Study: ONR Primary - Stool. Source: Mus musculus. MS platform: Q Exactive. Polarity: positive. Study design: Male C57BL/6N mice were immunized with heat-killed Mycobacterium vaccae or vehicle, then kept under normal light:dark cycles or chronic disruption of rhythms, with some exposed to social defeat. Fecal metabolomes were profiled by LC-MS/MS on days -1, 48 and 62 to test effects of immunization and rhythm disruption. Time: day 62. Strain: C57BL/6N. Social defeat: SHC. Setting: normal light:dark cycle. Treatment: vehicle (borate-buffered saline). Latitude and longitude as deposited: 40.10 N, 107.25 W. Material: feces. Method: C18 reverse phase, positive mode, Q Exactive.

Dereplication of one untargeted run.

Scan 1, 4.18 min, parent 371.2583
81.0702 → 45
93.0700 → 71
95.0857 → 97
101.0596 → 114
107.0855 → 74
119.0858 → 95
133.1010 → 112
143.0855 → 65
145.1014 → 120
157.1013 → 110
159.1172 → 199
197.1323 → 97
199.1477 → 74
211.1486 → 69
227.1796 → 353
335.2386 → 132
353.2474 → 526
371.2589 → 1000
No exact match. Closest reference: 3a,4b,7a-trihydroxy-5b-cholanoic acid, CC(CCC(=O)O)C1CCC2C3C(O)CC4C(O)C(O)CCC4(C)C3CCC12C ([M+H-2H2O]+ 373.2737), shifted by -2.0157 (-H2). That gives C24H35O3+. The link is tentative.
Fragment ions: m/z 371.2589 C24H35O3+ precursor; m/z 353.2474 C24H33O2+ (H2O lost); m/z 335.2386 C24H31O+ (2 H2O lost); m/z 227.1796 C17H23+; m/z 211.1486 C16H19+; m/z 199.1477 C15H19+; m/z 197.1323 C15H17+; m/z 159.1172 C12H15+; m/z 157.1013 C12H13+; m/z 145.1014 C11H13+; m/z 143.0855 C11H11+; m/z 133.1010 C10H13+; m/z 119.0858 C9H11+; m/z 107.0855 C8H11+; m/z 95.0857 C7H11+; m/z 93.0700 C7H9+

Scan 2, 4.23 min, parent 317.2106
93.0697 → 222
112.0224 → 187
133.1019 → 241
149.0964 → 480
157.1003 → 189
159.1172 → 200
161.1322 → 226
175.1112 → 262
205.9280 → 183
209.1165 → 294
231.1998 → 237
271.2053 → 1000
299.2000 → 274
Unassigned.

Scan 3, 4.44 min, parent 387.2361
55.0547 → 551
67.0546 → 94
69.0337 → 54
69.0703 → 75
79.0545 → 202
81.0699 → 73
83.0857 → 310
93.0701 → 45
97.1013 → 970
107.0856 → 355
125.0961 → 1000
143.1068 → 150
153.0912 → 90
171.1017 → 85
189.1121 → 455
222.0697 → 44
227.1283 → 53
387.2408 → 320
Composition C20H35O7+; not identified further.
Fragment ions: m/z 387.2408 C20H35O7+ precursor; m/z 227.1283 C12H19O4+; m/z 189.1121 C9H17O4+; m/z 171.1017 C9H15O3+; m/z 153.0912 C9H13O2+; m/z 143.1068 C8H15O2+; m/z 125.0961 C8H13O+; m/z 107.0856 C8H11+; m/z 97.1013 C7H13+; m/z 93.0701 C7H9+; m/z 83.0857 C6H11+; m/z 81.0699 C6H9+; m/z 79.0545 C6H7+; m/z 69.0703 C5H9+; m/z 69.0337 C4H5O+; m/z 67.0546 C5H7+; m/z 55.0547 C4H7+

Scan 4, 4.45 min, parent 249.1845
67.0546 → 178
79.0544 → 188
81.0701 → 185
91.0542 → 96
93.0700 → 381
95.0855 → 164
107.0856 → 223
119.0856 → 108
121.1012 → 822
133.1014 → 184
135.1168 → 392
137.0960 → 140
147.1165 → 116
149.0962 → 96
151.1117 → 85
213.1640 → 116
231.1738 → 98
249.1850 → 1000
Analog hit: FA 18:3;O | [M+H-H2O]+ | delta -28.0313 | -C2H4. Ion formula C16H25O2+. Treat the relationship as a lead only.
Fragment ions: m/z 249.1850 C16H25O2+ precursor; m/z 231.1738 C16H23O+ (H2O lost); m/z 213.1640 C16H21+ (2 H2O lost); m/z 149.0962 C10H13O+; m/z 147.1165 C11H15+; m/z 137.0960 C9H13O+; m/z 135.1168 C10H15+; m/z 133.1014 C10H13+; m/z 121.1012 C9H13+; m/z 119.0856 C9H11+; m/z 107.0856 C8H11+; m/z 95.0855 C7H11+; m/z 93.0700 C7H9+; m/z 91.0542 C7H7+; m/z 81.0701 C6H9+; m/z 79.0544 C6H7+; m/z 67.0546 C5H7+

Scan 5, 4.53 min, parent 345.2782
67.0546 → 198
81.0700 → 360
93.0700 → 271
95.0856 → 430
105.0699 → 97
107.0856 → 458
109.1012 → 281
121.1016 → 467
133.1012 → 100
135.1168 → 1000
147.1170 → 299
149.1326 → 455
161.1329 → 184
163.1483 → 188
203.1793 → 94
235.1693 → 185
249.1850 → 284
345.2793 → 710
Composition C23H37O2+; not identified further. Likely class: Steroids and steroid derivatives.
Fragment ions: m/z 345.2793 C23H37O2+ precursor; m/z 249.1850 C16H25O2+ (C7H12 lost); m/z 235.1693 C15H23O2+; m/z 203.1793 C15H23+; m/z 163.1483 C12H19+; m/z 161.1329 C12H17+; m/z 149.1326 C11H17+; m/z 147.1170 C11H15+; m/z 135.1168 C10H15+; m/z 133.1012 C10H13+; m/z 121.1016 C9H13+; m/z 109.1012 C8H13+; m/z 107.0856 C8H11+; m/z 105.0699 C8H9+; m/z 95.0856 C7H11+; m/z 93.0700 C7H9+; m/z 81.0700 C6H9+; m/z 67.0546 C5H7+
Structure candidates, most likely first: CC(CCC(=O)O)C1CCC2C1CCC1C2CCC2CC(O)CCC21C as [M+H-H2O]+ (0.13); CC(CCC(=O)O)C1CCC2C3CCC4CC(O)CCC4C3CCC12C as [M+H-H2O]+ (0.09); Cardanolide, CC12CCCCC1CCC1C2CCC2(C)C(C3COC(=O)C3)CCC12 as [M+H]+ (0.03); something else (0.75)

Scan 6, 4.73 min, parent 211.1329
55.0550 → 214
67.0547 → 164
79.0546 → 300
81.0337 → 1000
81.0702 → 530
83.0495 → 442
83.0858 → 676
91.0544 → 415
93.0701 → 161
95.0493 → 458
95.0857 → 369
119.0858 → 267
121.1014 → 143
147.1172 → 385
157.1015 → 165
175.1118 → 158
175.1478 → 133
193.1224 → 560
Level 3: related to the [M+H-H2O]+ ion of Brassylic acid, O=C(O)CCCCCCCCCCCC(=O)O, with -CH4 (-16.0313 Da). Ion formula C12H19O3+. The scaffold is a hypothesis.
Fragment ions: m/z 193.1224 C12H17O2+ (H2O lost); m/z 175.1118 C12H15O+ (2 H2O lost); m/z 157.1015 C12H13+ (3 H2O lost); m/z 147.1172 C11H15+ (CH2O2 + H2O lost); m/z 121.1014 C9H13+ (C3H6O3 lost); m/z 119.0858 C9H11+ (C3H8O3 lost); m/z 95.0857 C7H11+; m/z 95.0493 C6H7O+; m/z 93.0701 C7H9+; m/z 91.0544 C7H7+; m/z 83.0858 C6H11+; m/z 83.0495 C5H7O+; m/z 81.0702 C6H9+; m/z 81.0337 C5H5O+; m/z 79.0546 C6H7+; m/z 67.0547 C5H7+

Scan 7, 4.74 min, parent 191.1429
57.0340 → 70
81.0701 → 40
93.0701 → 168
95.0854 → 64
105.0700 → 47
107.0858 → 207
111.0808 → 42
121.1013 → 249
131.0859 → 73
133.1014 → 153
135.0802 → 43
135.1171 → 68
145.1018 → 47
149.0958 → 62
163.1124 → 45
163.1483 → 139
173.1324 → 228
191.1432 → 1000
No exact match. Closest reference: 3-(2-methylpropyl)-3a,4,5,6-tetrahydro-2-benzofuran-1(3h)-one, CC(C)CC1OC(=O)C2=CCCCC21 ([M+H-H2O]+ 177.1274), shifted by +14.0157 (+CH2). That gives C13H19O+. Probably one more CH2 (methylated form or homolog); the site is not known. The scaffold is a hypothesis.
Fragment ions: m/z 191.1432 C13H19O+ precursor; m/z 173.1324 C13H17+ (H2O lost); m/z 163.1483 C12H19+ (CO lost); m/z 163.1124 C11H15O+ (C2H4 lost); m/z 149.0958 C10H13O+ (C3H6 lost); m/z 145.1018 C11H13+ (C2H6O lost); m/z 135.1171 C10H15+ (C3H4O lost); m/z 135.0802 C9H11O+ (C4H8 lost); m/z 133.1014 C10H13+ (C3H6O lost); m/z 131.0859 C10H11+ (C3H8O lost); m/z 121.1013 C9H13+ (C4H6O lost); m/z 111.0808 C7H11O+ (C6H8 lost); m/z 107.0858 C8H11+ (C5H8O lost); m/z 105.0700 C8H9+ (C5H10O lost); m/z 95.0854 C7H11+ (C6H8O lost); m/z 93.0701 C7H9+ (C6H10O lost); m/z 81.0701 C6H9+; m/z 57.0340 C3H5O+

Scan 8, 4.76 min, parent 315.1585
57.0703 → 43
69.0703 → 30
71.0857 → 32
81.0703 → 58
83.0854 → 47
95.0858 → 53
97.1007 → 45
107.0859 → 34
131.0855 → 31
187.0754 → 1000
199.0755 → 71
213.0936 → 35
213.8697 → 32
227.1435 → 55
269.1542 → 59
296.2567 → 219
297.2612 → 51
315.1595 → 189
Ion formula probably C19H23O4+.
Fragment ions: m/z 315.1595 C19H23O4+ precursor; m/z 269.1542 C18H21O2+ (CH2O2 lost); m/z 227.1435 C16H19O+ (C3H4O3 lost); m/z 199.0755 C13H11O2+; m/z 187.0754 C12H11O2+; m/z 97.1007 C7H13+; m/z 95.0858 C7H11+; m/z 83.0854 C6H11+; m/z 81.0703 C6H9+; m/z 57.0703 C4H9+

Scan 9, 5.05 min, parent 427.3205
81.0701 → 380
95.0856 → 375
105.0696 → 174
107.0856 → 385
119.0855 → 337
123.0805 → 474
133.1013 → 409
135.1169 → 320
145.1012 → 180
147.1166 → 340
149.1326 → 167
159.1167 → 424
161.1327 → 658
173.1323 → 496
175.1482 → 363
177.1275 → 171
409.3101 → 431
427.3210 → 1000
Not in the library, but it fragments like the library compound (CC1(C(=O)O)CCC2(C)CCC3(C)C(=C2C1)CC(=O)C1C2(C)CCC(=O)C(C)(C)C2CCC13C) offset by -42.0106 = -C2H2O. Formula C28H42O3, [M+H]+. The link is tentative.
Fragment ions: m/z 427.3210 C28H43O3+ precursor; m/z 409.3101 C28H41O2+ (H2O lost); m/z 177.1275 C12H17O+; m/z 175.1482 C13H19+; m/z 173.1323 C13H17+; m/z 161.1327 C12H17+; m/z 159.1167 C12H15+; m/z 149.1326 C11H17+; m/z 147.1166 C11H15+; m/z 145.1012 C11H13+; m/z 135.1169 C10H15+; m/z 133.1013 C10H13+; m/z 123.0805 C8H11O+; m/z 119.0855 C9H11+; m/z 107.0856 C8H11+; m/z 105.0696 C8H9+; m/z 95.0856 C7H11+; m/z 81.0701 C6H9+

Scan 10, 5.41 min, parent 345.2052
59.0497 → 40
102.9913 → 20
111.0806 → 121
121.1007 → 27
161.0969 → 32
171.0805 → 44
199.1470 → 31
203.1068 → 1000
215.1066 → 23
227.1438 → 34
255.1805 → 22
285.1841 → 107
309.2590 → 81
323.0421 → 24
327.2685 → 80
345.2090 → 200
Composition C21H29O4+; not identified further.
Fragment ions: m/z 345.2090 C21H29O4+ precursor; m/z 285.1841 C19H25O2+ (C2H4O2 lost); m/z 203.1068 C13H15O2+; m/z 171.0805 C12H11O+; m/z 111.0806 C7H11O+; m/z 59.0497 C3H7O+
Structure candidates for C21H28O4 [M+H]+, most likely first: Methyl 15-hydroxy-7-oxodehydroabietate, COC(=O)C1(C)CCCC2(C)c3ccc(C(C)(C)O)cc3C(=O)CC12 (0.33); COC(=O)C1(C)CCCC2(C)c3cc(OC)c(C(C)=O)cc3CCC12 (0.14); something else (0.53)

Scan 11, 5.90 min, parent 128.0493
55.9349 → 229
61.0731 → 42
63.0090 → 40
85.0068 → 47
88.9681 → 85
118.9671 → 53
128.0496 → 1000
Unassigned.

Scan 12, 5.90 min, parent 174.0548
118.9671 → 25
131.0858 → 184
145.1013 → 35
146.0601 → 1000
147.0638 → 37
C10H8NO2+; most likely C10H7NO2 as [M+H]+. No structure assigned.
Fragment ions: m/z 146.0601 C9H8NO+ (CO lost)
Structure candidates for C10H7NO2 [M+H]+, most likely first: 2-quinolinecarboxylic acid, O=C(O)c1ccc2ccccc2n1 (0.41); something else (0.59)

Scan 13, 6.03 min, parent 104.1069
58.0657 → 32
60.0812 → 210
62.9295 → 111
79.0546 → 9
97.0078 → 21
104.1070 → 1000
Composition C5H14NO+; not identified further. Likely class: Organonitrogen compounds. Possibly formed in the source.
Fragment ions: m/z 104.1070 C5H14NO+ precursor; m/z 60.0812 C3H10N+ (C2H4O lost); m/z 58.0657 C3H8N+ (C2H6O lost)

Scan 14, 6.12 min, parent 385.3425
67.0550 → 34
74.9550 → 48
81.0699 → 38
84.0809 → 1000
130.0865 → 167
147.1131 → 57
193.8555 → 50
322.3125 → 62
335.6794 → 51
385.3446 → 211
C22H45N2O3+; most likely C22H44N2O3 as [M+H]+. No structure assigned.
Fragment ions: m/z 385.3446 C22H45N2O3+ precursor; m/z 147.1131 C6H15N2O2+; m/z 130.0865 C6H12NO2+; m/z 84.0809 C5H10N+
Structure candidates for C22H44N2O3 [M+H]+, most likely first: 2-amino-6-(hexadecanoylamino)hexanoic acid, CCCCCCCCCCCCCCCC(=O)NCCCCC(N)C(=O)O (0.18); Lys-C16:0, CCCCCCCCCCCCCCCC(=O)NC(CCCCN)C(=O)O (0.12); something else (0.70)

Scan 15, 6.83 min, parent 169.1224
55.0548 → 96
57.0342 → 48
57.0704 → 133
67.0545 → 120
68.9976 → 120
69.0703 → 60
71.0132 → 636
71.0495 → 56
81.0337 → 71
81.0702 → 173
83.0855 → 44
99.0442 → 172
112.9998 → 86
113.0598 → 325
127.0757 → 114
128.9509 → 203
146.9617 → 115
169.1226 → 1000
C10H17O2+; most likely C10H16O2 as [M+H]+. No structure assigned.
Fragment ions: m/z 169.1226 C10H17O2+ precursor; m/z 127.0757 C7H11O2+ (C3H6 lost); m/z 113.0598 C6H9O2+ (C4H8 lost); m/z 99.0442 C5H7O2+ (C5H10 lost); m/z 83.0855 C6H11+ (C4H6O2 lost); m/z 81.0702 C6H9+ (C4H8O2 lost); m/z 81.0337 C5H5O+ (C5H12O lost); m/z 71.0495 C4H7O+ (C6H10O lost); m/z 71.0132 C3H3O2+ (C7H14 lost); m/z 69.0703 C5H9+; m/z 68.9976 C3HO2+; m/z 67.0545 C5H7+; m/z 57.0704 C4H9+; m/z 57.0342 C3H5O+; m/z 55.0548 C4H7+

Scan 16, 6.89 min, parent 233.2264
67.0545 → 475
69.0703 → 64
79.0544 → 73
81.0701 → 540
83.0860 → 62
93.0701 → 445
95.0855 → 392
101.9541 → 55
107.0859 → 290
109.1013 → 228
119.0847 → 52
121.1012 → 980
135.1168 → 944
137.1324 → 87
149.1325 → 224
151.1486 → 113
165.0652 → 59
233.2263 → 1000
Composition C17H29+; not identified further.
Fragment ions: m/z 233.2263 C17H29+ precursor; m/z 151.1486 C11H19+ (C6H10 lost); m/z 149.1325 C11H17+ (C6H12 lost); m/z 137.1324 C10H17+ (C7H12 lost); m/z 135.1168 C10H15+ (C7H14 lost); m/z 121.1012 C9H13+; m/z 119.0847 C9H11+; m/z 109.1013 C8H13+; m/z 107.0859 C8H11+; m/z 95.0855 C7H11+; m/z 93.0701 C7H9+; m/z 83.0860 C6H11+; m/z 81.0701 C6H9+; m/z 79.0544 C6H7+; m/z 69.0703 C5H9+; m/z 67.0545 C5H7+

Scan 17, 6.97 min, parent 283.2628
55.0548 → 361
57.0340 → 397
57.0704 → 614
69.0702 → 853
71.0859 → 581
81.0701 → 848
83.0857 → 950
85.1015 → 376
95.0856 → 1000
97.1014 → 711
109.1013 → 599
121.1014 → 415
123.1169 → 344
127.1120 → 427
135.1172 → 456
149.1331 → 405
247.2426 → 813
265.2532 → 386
C18H35O2+; most likely C18H34O2 as [M+H]+. No structure assigned.
Fragment ions: m/z 265.2532 C18H33O+ (H2O lost); m/z 247.2426 C18H31+ (2 H2O lost); m/z 149.1331 C11H17+; m/z 135.1172 C10H15+; m/z 127.1120 C8H15O+; m/z 123.1169 C9H15+; m/z 121.1014 C9H13+; m/z 109.1013 C8H13+; m/z 97.1014 C7H13+; m/z 95.0856 C7H11+; m/z 85.1015 C6H13+; m/z 83.0857 C6H11+; m/z 81.0701 C6H9+; m/z 71.0859 C5H11+; m/z 69.0702 C5H9+; m/z 57.0704 C4H9+; m/z 57.0340 C3H5O+; m/z 55.0548 C4H7+

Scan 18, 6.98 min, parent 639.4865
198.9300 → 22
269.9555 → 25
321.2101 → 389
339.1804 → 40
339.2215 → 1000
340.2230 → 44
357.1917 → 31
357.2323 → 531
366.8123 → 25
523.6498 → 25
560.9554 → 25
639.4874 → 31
No confident match or formula.

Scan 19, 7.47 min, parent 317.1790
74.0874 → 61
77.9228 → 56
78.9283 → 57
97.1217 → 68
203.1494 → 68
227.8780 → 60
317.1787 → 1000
No annotation.

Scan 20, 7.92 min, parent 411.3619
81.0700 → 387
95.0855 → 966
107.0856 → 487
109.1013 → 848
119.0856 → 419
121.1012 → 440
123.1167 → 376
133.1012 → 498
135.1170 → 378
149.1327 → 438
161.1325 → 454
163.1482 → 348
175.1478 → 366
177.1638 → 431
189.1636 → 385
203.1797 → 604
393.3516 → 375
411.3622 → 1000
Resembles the [M+H-H2O]+ spectrum of Beta-Boswellic acid (CC1CCC2(C)CCC3(C)C(=CCC4C5(C)CCC(O)C(C)(C(=O)O)C5CCC43C)C2C1C, m/z 439.3571); the precursor differs by -CO. That gives C29H47O+. The formula is firmer than the structure.
Fragment ions: m/z 411.3622 C29H47O+ precursor; m/z 203.1797 C15H23+; m/z 189.1636 C14H21+; m/z 177.1638 C13H21+; m/z 175.1478 C13H19+; m/z 163.1482 C12H19+; m/z 161.1325 C12H17+; m/z 149.1327 C11H17+; m/z 135.1170 C10H15+; m/z 133.1012 C10H13+; m/z 123.1167 C9H15+; m/z 121.1012 C9H13+; m/z 119.0856 C9H11+; m/z 109.1013 C8H13+; m/z 107.0856 C8H11+; m/z 95.0855 C7H11+; m/z 81.0700 C6H9+

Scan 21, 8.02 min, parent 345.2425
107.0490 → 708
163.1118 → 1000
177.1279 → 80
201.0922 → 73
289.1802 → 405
Composition C22H33O3+; not identified further.
Fragment ions: m/z 289.1802 C18H25O3+ (C4H8 lost); m/z 177.1279 C12H17O+; m/z 163.1118 C11H15O+; m/z 107.0490 C7H7O+

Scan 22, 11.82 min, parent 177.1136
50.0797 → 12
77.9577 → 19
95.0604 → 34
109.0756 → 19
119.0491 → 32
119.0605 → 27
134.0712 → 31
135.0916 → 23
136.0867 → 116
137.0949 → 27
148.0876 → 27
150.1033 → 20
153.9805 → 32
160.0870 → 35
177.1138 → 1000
Composition C9H13N4+; not identified further.
Fragment ions: m/z 177.1138 C9H13N4+ precursor; m/z 160.0870 C9H10N3+ (NH3 lost); m/z 150.1033 C8H12N3+ (HCN lost); m/z 148.0876 C8H10N3+ (CH3N lost); m/z 137.0949 C7H11N3+•; m/z 136.0867 C7H10N3+ (C2H3N lost); m/z 135.0916 C8H11N2+ (CH2N2 lost); m/z 134.0712 C7H8N3+ (C2H5N lost); m/z 119.0605 C7H7N2+ (C2H6N2 lost); m/z 109.0756 C6H9N2+ (C3H4N2 lost); m/z 95.0604 C5H7N2+ (C4H6N2 lost)
